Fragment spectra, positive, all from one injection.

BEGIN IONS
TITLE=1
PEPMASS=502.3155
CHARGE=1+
93.070 9 C7H9+
95.085 4
112.112 100 C7H14N+
138.091 16 C8H12NO+
154.122 54 C9H16NO+
164.143 10 C11H18N+
177.127 3
180.102 28 C10H14NO2+
198.112 32 C10H16NO3+
380.294 7 C26H38NO+
398.304 17 C26H40NO2+
416.315 19 C26H42NO3+ (loss of C3H2O3)
422.304 4
440.315 16 C28H42NO3+ (loss of CH2O3)
458.325 12 C28H44NO4+ (loss of CO2)
466.292 3
484.304 6 C29H42NO5+ (loss of H2O)
502.313 23 C29H44NO6+ (precursor)
END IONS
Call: The ion is C29H44NO6+. (p = 0.97). It comes off at 657 s.

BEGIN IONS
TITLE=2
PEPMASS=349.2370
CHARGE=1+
81.070 13 C6H9+
93.070 14 C7H9+
95.085 22 C7H11+
107.085 18 C8H11+
109.065 14 C7H9O+
109.101 12 C8H13+
119.085 17 C9H11+
123.080 18 C8H11O+
133.101 18
135.080 21 C9H11O+
137.096 12 C9H13O+
147.117 13 C11H15+
149.096 12 C10H13O+
191.106 14 C12H15O2+
247.169 14 C16H23O2+
317.210 28 C20H29O3+ (loss of CH4O)
331.226 25 C21H31O3+ (loss of H2O)
349.236 100 C21H33O4+ (precursor)
END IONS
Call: The ion is C21H33O4+. (p = 1.00). It comes off at 631 s.

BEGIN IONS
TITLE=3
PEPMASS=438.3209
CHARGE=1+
81.070 26 C6H9+
89.060 22
95.085 37 C7H11+
107.085 29 C8H11+
109.101 23 C8H13+
121.101 32
135.116 26 C10H15+
149.096 20 C10H13O+
161.132 27 C12H17+
199.147 21 C15H19+
283.241 30
318.278 29 C21H36NO+
343.263 36 C23H35O2+ (loss of C2H9NO3)
361.273 27 C23H37O3+ (loss of C2H7NO2)
378.300 25 C23H40NO3+ (loss of C2H4O2)
402.299 46 C25H40NO3+ (loss of 2 H2O)
420.310 100 C25H42NO4+ (loss of H2O)
438.321 62 C25H44NO5+ (precursor)
END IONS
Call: The ion is C25H44NO5+. (p = 0.99). It comes off at 646 s.

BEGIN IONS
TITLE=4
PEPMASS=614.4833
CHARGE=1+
81.070 8 C6H9+
85.101 12 C6H13+
89.060 42 C4H9O2+
95.085 8 C7H11+
97.101 5 C7H13+
101.096 12 C6H13O+
103.039 9 C4H7O3+
109.101 12 C8H13+
115.075 9 C6H11O2+
115.112 52 C7H15O+
117.091 42 C6H13O2+
119.085 5 C9H11+
133.085 24
133.101 5
173.153 100 C10H21O2+
175.132 8 C9H19O3+
227.200 98 C14H27O2+
231.195 10 C13H27O3+
END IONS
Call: C31H68NO10+; most likely C31H64O10 as [M+NH4]+. No structure assigned. Likely class: Organooxygen compounds. (p = 0.94). It comes off at 645 s.
Structure candidates for C31H64O10 [M+NH4]+, most likely first: CCCCOCC(C)OCC(C)OCC(C)OCC(C)OCC(C)OCC(C)OCC(C)OCC(C)OCC(C)O (43%); CCCCOC(C)COC(C)COC(C)COC(C)COC(C)COC(C)COC(C)COC(C)COC(C)CO (14%); other (43%)

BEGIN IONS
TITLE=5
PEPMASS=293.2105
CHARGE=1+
81.070 40 C6H9+
93.070 34 C7H9+
95.085 59 C7H11+
105.070 26 C8H9+
107.085 25 C8H11+
109.101 38 C8H13+
119.085 53 C9H11+
121.101 27
123.117 24 C9H15+
133.101 47
135.116 22 C10H15+
145.101 19
147.117 21 C11H15+
159.116 22 C12H15+
257.226 56
275.200 100 C18H27O2+ (loss of H2O)
275.236 51
293.211 25 C18H29O3+ (precursor)
END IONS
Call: The ion is C18H29O3+. (p = 1.00). It comes off at 649 s.

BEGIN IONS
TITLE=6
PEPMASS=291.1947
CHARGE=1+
81.070 53 C6H9+
91.054 34 C7H7+
93.070 48 C7H9+
95.085 76 C7H11+
105.070 46 C8H9+
107.085 64 C8H11+
109.101 60 C8H13+
119.085 46 C9H11+
121.101 46
131.085 47 C10H11+
133.101 42
135.117 30 C10H15+
159.117 40 C12H15+
171.116 40 C13H15+
249.184 42 C16H25O2+ (loss of C2H2O)
273.187 47
273.217 42
291.194 100 C18H27O3+ (precursor)
END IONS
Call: The ion is C18H27O3+. (p = 1.00). It comes off at 633 s.

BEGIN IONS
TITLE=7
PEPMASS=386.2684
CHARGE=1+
81.070 5 C6H9+
95.085 7 C7H11+
109.101 6 C8H13+
112.112 13 C7H14N+
119.085 6 C9H11+
133.101 7
138.127 46 C9H16N+
145.101 8
147.116 7 C11H15+
161.096 9 C11H13O+
173.096 6 C12H13O+
180.138 7 C11H18NO+
196.169 19 C12H22NO+
208.169 42 C13H22NO+
236.201 6 C15H26NO+
350.247 12 C24H32NO+ (loss of 2 H2O)
368.258 100 C24H34NO2+ (loss of H2O)
386.268 14 C24H36NO3+ (precursor)
END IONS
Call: The ion is C24H36NO3+. (p = 1.00). It comes off at 655 s.

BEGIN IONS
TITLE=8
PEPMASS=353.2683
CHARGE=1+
80.948 51
81.070 64 C6H9+
83.085 49 C6H11+
90.976 54
93.070 36 C7H9+
95.085 100 C7H11+
107.085 56 C8H11+
109.101 87 C8H13+
119.085 40 C9H11+
121.101 53
123.117 37 C9H15+
133.101 39
135.116 52 C10H15+
137.132 50 C10H17+
147.116 35 C11H15+
149.132 32 C11H17+
317.247 49 C21H33O2+ (loss of 2 H2O)
353.266 44 C21H37O4+ (precursor)
END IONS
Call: C21H37O4+; most likely C21H36O4 as [M+H]+. No structure assigned. (p = 0.86). It comes off at 644 s.

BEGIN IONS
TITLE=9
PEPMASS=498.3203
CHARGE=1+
81.070 4 C6H9+
95.085 5 C7H11+
109.101 12 C8H13+
199.169 6 C12H23O2+
215.143 4 C15H19O+
233.153 10 C15H21O2+
391.299 12 C28H39O+
407.294 15 C28H39O2+ (loss of C2H5NO3)
423.232 5
435.288 36 C29H39O3+ (loss of CH5NO2)
481.294 100 C30H41O5+ (loss of NH3)
END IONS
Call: C30H44NO5+; most likely C30H40O5 as [M+NH4]+. No structure assigned. (p = 0.95). It comes off at 673 s.

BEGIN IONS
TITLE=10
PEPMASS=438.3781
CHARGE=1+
83.086 4
85.101 17 C6H13+
89.060 100
97.101 4
113.132 3
117.091 9 C6H13O2+
133.086 66
149.023 3
151.096 5 C6H15O4+
177.112 12
195.122 4
227.200 6 C14H27O2+
239.148 52 C10H23O6+
421.352 21 C23H49O6+ (loss of NH3)
END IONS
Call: C23H52NO6+; most likely C23H48O6 as [M+NH4]+. No structure assigned. Likely class: Organooxygen compounds. (p = 0.98). It comes off at 661 s.
Structure candidates for C23H48O6 [M+NH4]+, most likely first: 2-[2-[2-[2-(2-tridecoxyethoxy)ethoxy]ethoxy]ethoxy]ethanol, CCCCCCCCCCCCCOCCOCCOCCOCCOCCO (30%); other (70%)

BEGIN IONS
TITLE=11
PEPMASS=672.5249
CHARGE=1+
97.101 4 C7H13+
101.096 10 C6H13O+
109.101 5 C8H13+
115.111 59 C7H15O+
117.091 38 C6H13O2+
173.153 100 C10H21O2+
175.133 6 C9H19O3+
184.073 4
231.195 11 C13H27O3+
233.173 3
447.346 7
END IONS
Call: C34H74NO11+; most likely C34H70O11 as [M+NH4]+. No structure assigned. Likely class: Organooxygen compounds. (p = 0.95). It comes off at 655 s.
Structure candidates for C34H70O11 [M+NH4]+, most likely first: CCCCOC(C)COC(C)COC(C)COC(C)COC(C)COC(C)COC(C)COC(C)COC(C)COC(C)CO (15%); CCCCOCC(C)OCC(C)OCC(C)OCC(C)OCC(C)OCC(C)OCC(C)OCC(C)OCC(C)OCC(C)O (in silico) (12%); other (73%)

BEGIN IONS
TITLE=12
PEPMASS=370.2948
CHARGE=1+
85.101 24 C6H13+
89.060 31
93.070 9 C7H9+
121.065 71 C8H9O+
133.086 19
139.075 9 C8H11O2+
147.080 4 C10H11O+
165.091 55 C10H13O2+
209.117 5
227.127 100 C12H19O4+
353.268 3
END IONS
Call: C21H40NO4+; most likely C21H36O4 as [M+NH4]+. No structure assigned. Likely class: Phenol ethers. (p = 0.99). It comes off at 642 s.
Structure candidates for C21H36O4 [M+NH4]+, most likely first: CCCCCCC(C)(C)c1ccc(OCCOCCOCCO)cc1 (29%); other (71%)

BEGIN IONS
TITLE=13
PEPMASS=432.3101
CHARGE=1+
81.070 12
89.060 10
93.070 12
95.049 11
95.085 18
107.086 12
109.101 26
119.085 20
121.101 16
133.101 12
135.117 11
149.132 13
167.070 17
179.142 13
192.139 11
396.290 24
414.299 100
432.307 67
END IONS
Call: Unknown. It comes off at 675 s.

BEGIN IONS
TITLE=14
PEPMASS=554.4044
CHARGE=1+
81.070 8 C6H9+
87.044 17 C4H7O2+
89.060 8
95.085 8 C7H11+
107.085 9 C8H11+
109.101 10 C8H13+
114.091 11 C6H12NO+
119.085 8 C9H11+
133.101 8
255.232 12 C16H31O2+
265.123 11 C18H17O2+
285.009 8
297.147 8 C19H21O3+
486.356 8 C30H48NO4+ (loss of CH8O3)
504.367 41 C30H50NO5+ (loss of CH6O2)
522.378 100 C30H52NO6+ (loss of CH4O)
536.393 87 C31H54NO6+ (loss of H2O)
554.406 21 C31H56NO7+ (precursor)
END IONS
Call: The ion is C31H56NO7+. (p = 0.98). It comes off at 666 s.

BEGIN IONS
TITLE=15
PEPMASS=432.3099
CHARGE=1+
95.049 9 C6H7O+
95.085 6 C7H11+
98.096 10 C6H12N+
107.085 8 C8H11+
109.101 16 C8H13+
119.085 7 C9H11+
121.101 10
133.101 8
135.116 7 C10H15+
147.080 13 C10H11O+
149.096 8 C10H13O+
149.132 10 C11H17+
151.111 9 C10H15O+
179.143 11 C12H19O+
192.138 9 C12H18NO+
396.289 20 C26H38NO2+ (loss of 2 H2O)
414.299 100 C26H40NO3+ (loss of H2O)
432.310 75 C26H42NO4+ (precursor)
END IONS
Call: The ion is C26H42NO4+. (p = 1.00). It comes off at 670 s.

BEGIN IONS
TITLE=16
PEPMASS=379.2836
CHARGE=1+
81.070 25 C6H9+
83.049 15 C5H7O+
93.070 19 C7H9+
95.085 27 C7H11+
107.085 24 C8H11+
109.065 100 C7H9O+
109.101 50 C8H13+
121.101 15
123.117 17 C9H15+
133.101 15
135.117 20 C10H15+
159.117 22 C12H15+
177.127 24 C12H17O+
193.158 20 C13H21O+
195.137 15 C12H19O2+
275.200 17 C18H27O2+
347.257 23 C22H35O3+ (loss of CH4O)
379.284 41 C23H39O4+ (precursor)
END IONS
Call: The ion is C23H39O4+. (p = 1.00). It comes off at 660 s.

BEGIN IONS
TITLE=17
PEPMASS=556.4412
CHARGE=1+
85.101 17 C6H13+
87.044 5 C4H7O2+
89.060 100 C4H9O2+
93.070 5
95.085 6
97.101 5 C7H13+
105.070 5
117.091 14 C6H13O2+
131.070 24 C6H11O3+
133.086 66
177.112 21 C8H17O4+
233.153 5
257.247 9 C16H33O2+
301.273 5 C18H37O3+
371.227 6 C16H35O9+
465.262 6
521.324 14
539.415 10 C28H59O9+ (loss of NH3)
END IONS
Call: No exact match. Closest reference: Polidocanol, CCCCCCCCCCCCOCCOCCOCCOCCOCCOCCOCCOCCOCCO ([M+NH4]+ 600.4681), shifted by -44.0262 (-C2H4O). That gives C28H58O9 ([M+NH4]+). Treat the relationship as a lead only. It comes off at 651 s.

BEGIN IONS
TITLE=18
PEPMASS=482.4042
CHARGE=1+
81.070 8 C6H9+
83.085 6 C6H11+
85.101 14 C6H13+
89.060 100
95.085 8 C7H11+
107.070 3
107.085 5 C8H11+
109.101 9 C8H13+
119.086 5 C9H11+
121.101 7
133.086 64
135.117 5 C10H15+
177.112 24
227.200 38 C14H27O2+
283.174 49 C12H27O7+
415.320 5
465.378 9 C25H53O7+ (loss of NH3)
END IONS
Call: C25H56NO7+; most likely C25H52O7 as [M+NH4]+. No structure assigned. Likely class: Organooxygen compounds. (p = 0.92). It comes off at 662 s.
Structure candidates for C25H52O7 [M+NH4]+, most likely first: CCCCCCCCCCCCCOCCOCCOCCOCCOCCOCCO (30%); CC(C)CCCCCCCCCCOCCOCCOCCOCCOCCOCCO (9%); other (61%)

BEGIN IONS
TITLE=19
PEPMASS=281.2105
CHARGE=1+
81.070 49 C6H9+
93.070 55 C7H9+
95.085 54 C7H11+
105.070 41 C8H9+
107.085 48 C8H11+
109.101 34 C8H13+
119.085 49 C9H11+
121.101 41
133.101 45
135.117 24 C10H15+
139.075 27 C8H11O2+
147.080 32 C10H11O+
147.117 36 C11H15+
161.096 35
189.163 72 C14H21+ (loss of C3H8O3)
231.174 38 C16H23O+ (loss of CH6O2)
249.184 100 C16H25O2+ (loss of CH4O)
281.211 48 C17H29O3+ (precursor)
END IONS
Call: The ion is C17H29O3+. (p = 1.00). It comes off at 643 s.

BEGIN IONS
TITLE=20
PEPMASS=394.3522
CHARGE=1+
81.070 4
85.065 4 C5H9O+
85.101 32 C6H13+
89.060 100
95.085 7 C7H11+
97.101 4 C7H13+
99.117 4 C7H15+
107.070 8 C4H11O3+
109.101 4 C8H13+
113.096 4
133.086 61
149.023 14
151.096 10 C6H15O4+
177.112 12
195.122 98 C8H19O5+
227.200 4
251.046 6
377.325 40 C21H45O5+ (loss of NH3)
END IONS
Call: C21H48NO5+; most likely C21H44O5 as [M+NH4]+. No structure assigned. Likely class: Organooxygen compounds. (p = 0.93). It comes off at 656 s.
Structure candidates for C21H44O5 [M+NH4]+, most likely first: 2-[2-[2-(2-tridecoxyethoxy)ethoxy]ethoxy]ethanol, CCCCCCCCCCCCCOCCOCCOCCOCCO (13%); 2-[2-[2-(2-tridecan-7-yloxyethoxy)ethoxy]ethoxy]ethanol, CCCCCCC(CCCCCC)OCCOCCOCCOCCO (6%); CCCCCCCCCCCC(C)OCCOCCOCCOCCO (in silico) (4%); other (77%)
